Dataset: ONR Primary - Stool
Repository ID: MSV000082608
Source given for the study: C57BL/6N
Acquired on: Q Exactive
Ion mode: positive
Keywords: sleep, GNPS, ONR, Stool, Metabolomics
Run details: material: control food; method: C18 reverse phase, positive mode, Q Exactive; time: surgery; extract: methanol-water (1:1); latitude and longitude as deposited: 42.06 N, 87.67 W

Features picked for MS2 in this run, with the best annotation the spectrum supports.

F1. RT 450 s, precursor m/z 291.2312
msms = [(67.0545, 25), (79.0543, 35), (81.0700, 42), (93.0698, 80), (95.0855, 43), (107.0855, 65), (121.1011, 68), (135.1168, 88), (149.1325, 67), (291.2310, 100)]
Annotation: Composition C19H31O2+; not identified further. Class: Fatty Acyls.
Peak formulas, by exact mass: 291.2310 = C19H31O2+ (precursor); 149.1325 = C11H17+; 135.1168 = C10H15+; 121.1011 = C9H13+; 107.0855 = C8H11+; 95.0855 = C7H11+; 93.0698 = C7H9+; 81.0700 = C6H9+; 79.0543 = C6H7+; 67.0545 = C5H7+

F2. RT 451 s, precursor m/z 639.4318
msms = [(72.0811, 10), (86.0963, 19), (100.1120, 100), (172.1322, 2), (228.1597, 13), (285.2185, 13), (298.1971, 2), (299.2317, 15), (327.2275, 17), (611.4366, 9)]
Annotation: C33H59N4O8+; most likely C33H58N4O8 as [M+H]+. No structure assigned. Class: Peptidomimetics.
Chance of each structure for C33H58N4O8 [M+H]+: Sporidesmolide-I, CC(C)CC1N=C(O)C(C(C)C)N=C(O)C(C(C)C)OC(=O)C(CC(C)C)N(C)C(=O)C(C(C)C)N=C(O)C(C(C)C)OC1=O, p=0.30; CC(C)CC1NC(=O)C(C(C)C)NC(=O)CC(C)COC(=O)C(CC(C)C)N(C)C(=O)C(C(C)C)NC(=O)C(C(C)C)OC1=O, p=0.15; none of these, p=0.55
Peak formulas, by exact mass: 611.4366 = C32H59N4O7+ (CO lost); 327.2275 = C17H31N2O4+; 299.2317 = C16H31N2O3+; 228.1597 = C12H22NO3+; 100.1120 = C6H14N+; 86.0963 = C5H12N+; 72.0811 = C4H10N+

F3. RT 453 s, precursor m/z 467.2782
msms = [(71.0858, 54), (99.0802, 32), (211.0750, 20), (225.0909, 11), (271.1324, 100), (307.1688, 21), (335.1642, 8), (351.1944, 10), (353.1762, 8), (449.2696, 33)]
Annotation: Best ion formula, uncertain: C29H39O5+.
Peak formulas, by exact mass: 449.2696 = C29H37O4+ (H2O lost); 351.1944 = C23H27O3+; 335.1642 = C22H23O3+; 307.1688 = C21H23O2+; 271.1324 = C17H19O3+; 225.0909 = C15H13O2+; 211.0750 = C14H11O2+; 99.0802 = C6H11O+; 71.0858 = C5H11+

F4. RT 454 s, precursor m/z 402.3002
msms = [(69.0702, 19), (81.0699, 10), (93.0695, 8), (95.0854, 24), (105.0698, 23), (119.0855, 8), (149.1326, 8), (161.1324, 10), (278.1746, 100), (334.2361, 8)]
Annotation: Best ion formula, uncertain: C25H40NO3+.
Peak formulas, by exact mass: 334.2361 = C20H32NO3+ (C5H8 lost); 278.1746 = C16H24NO3+; 161.1324 = C12H17+; 149.1326 = C11H17+; 119.0855 = C9H11+; 105.0698 = C8H9+; 95.0854 = C7H11+; 93.0695 = C7H9+; 81.0699 = C6H9+; 69.0702 = C5H9+

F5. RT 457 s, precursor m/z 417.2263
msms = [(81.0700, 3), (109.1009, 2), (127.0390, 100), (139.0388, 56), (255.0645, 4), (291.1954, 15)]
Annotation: Best ion formula, uncertain: C24H33O6+.
Peak formulas, by exact mass: 291.1954 = C18H27O3+; 139.0388 = C7H7O3+; 127.0390 = C6H7O3+
